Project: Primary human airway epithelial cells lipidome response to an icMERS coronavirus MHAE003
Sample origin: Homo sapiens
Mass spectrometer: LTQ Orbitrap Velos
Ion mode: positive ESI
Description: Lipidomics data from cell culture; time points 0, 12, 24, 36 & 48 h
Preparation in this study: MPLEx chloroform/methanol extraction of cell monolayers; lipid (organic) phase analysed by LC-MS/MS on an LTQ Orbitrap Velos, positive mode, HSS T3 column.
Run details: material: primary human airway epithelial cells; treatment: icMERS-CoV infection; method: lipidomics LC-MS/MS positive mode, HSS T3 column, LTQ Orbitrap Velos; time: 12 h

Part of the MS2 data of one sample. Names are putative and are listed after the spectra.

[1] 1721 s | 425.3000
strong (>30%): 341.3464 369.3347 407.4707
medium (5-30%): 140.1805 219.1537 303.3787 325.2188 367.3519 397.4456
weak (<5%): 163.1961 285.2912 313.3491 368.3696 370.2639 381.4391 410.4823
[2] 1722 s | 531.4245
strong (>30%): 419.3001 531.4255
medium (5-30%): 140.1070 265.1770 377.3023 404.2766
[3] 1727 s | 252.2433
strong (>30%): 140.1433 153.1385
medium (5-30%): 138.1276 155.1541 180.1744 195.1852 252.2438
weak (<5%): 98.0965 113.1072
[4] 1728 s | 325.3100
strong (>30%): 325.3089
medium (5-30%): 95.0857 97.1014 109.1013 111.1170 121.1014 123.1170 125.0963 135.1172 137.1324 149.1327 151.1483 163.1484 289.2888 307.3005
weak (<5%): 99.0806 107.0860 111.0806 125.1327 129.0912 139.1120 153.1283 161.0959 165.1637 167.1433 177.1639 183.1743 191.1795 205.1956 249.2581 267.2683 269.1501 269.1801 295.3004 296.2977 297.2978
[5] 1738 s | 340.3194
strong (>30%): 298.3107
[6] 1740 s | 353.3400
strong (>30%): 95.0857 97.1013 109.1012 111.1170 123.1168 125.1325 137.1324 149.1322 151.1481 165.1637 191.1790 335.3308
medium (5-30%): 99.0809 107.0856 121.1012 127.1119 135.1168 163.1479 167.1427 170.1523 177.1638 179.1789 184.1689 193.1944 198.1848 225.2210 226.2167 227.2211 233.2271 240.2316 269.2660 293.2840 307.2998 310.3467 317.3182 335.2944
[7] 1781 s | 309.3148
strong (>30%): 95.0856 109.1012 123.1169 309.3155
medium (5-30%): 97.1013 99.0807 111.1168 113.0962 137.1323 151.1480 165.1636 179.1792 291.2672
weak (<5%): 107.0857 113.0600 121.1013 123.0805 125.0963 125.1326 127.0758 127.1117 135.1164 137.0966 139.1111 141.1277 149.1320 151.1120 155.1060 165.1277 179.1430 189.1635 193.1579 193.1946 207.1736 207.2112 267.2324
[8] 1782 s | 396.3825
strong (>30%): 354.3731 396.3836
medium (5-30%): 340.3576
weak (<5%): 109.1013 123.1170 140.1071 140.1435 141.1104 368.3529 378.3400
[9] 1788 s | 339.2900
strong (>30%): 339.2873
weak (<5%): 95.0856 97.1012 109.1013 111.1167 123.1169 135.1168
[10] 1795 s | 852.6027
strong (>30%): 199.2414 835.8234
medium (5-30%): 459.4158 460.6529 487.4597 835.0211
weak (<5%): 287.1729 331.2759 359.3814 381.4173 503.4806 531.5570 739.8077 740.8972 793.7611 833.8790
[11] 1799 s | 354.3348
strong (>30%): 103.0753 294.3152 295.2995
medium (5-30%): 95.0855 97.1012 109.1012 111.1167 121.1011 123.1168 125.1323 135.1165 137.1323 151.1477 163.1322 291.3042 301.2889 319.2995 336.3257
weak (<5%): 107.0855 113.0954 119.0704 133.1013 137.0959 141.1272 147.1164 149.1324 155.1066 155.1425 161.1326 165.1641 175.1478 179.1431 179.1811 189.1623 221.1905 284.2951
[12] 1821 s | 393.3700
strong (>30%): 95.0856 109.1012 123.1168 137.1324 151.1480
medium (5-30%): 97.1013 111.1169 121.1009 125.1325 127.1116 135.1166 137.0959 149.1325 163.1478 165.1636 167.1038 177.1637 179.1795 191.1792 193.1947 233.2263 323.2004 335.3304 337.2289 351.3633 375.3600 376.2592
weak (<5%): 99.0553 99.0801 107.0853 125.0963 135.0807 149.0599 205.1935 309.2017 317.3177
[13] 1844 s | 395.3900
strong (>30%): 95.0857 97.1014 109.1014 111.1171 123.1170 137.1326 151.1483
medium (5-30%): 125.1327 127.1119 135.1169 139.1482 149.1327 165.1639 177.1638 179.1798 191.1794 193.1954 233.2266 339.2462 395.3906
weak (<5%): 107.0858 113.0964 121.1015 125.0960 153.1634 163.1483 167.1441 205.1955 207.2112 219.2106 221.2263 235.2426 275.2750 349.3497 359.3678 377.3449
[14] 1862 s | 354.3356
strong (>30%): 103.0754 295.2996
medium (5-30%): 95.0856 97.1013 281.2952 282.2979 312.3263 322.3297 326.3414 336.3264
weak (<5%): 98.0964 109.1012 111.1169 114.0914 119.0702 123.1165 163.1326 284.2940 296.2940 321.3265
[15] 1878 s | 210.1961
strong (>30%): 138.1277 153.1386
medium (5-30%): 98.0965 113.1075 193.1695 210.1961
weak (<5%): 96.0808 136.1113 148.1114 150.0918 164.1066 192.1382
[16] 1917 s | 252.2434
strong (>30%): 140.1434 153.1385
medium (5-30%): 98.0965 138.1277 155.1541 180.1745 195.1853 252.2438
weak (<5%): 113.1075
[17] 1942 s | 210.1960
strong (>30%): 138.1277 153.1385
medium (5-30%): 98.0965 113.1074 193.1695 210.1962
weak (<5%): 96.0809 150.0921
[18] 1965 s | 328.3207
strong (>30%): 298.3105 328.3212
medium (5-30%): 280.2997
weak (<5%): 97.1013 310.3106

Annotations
1 (425.3000): No annotation.
2 (531.4245): No confident match or formula.
3 (252.2433): Ion C15H30N3+, likely [M+H]+ of C15H29N3; structure open.
4 (325.3100): Ion C21H41O2+, likely [M+H]+ of C21H40O2; structure open.
5 (340.3194): Ion formula C21H42NO2+; adduct and structure open.
6 (353.3400): Ion C23H45O2+, likely [M+H]+ of C23H44O2; structure open. Confidence 0.91.
7 (309.3148): Ion formula C21H41O+; adduct and structure open. Confidence 1.00.
8 (396.3825): Ion formula C25H50NO2+; adduct and structure open. Confidence 0.98.
9 (339.2900): Ion formula C21H39O3+; adduct and structure open. Confidence 0.99.
10 (852.6027): No confident match or formula.
11 (354.3348): Ion formula C22H44NO2+; adduct and structure open. Confidence 0.92.
12 (393.3700): C26H49O2+ fits the precursor and fragments; [M+H]+ of C26H48O2. Structure not assigned.
13 (395.3900): Ion C26H51O2+, likely [M+H]+ of C26H50O2; structure open.
14 (354.3356): Ion formula C22H44NO2+; adduct and structure open.
15 (210.1961): Ion formula C12H24N3+; adduct and structure open. Confidence 0.99.
16 (252.2434): Ion C15H30N3+, likely [M+H]+ of C15H29N3; structure open. Confidence 0.98.
17 (210.1960): Ion C12H24N3+, likely [M+H]+ of C12H23N3; structure open. Confidence 0.85.
18 (328.3207): Ion C20H42NO2+, likely [M+H]+ of C20H41NO2; structure open.
Structure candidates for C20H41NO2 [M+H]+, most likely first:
NAE 18:0, CCCCCCCCCCCCCCCCCC(=O)NCCO, p=24%
N,N-Dimethylsphingosine, CCCCCCCCCCCCCC=CC(O)C(CO)N(C)C, p=3%
other, p=73%
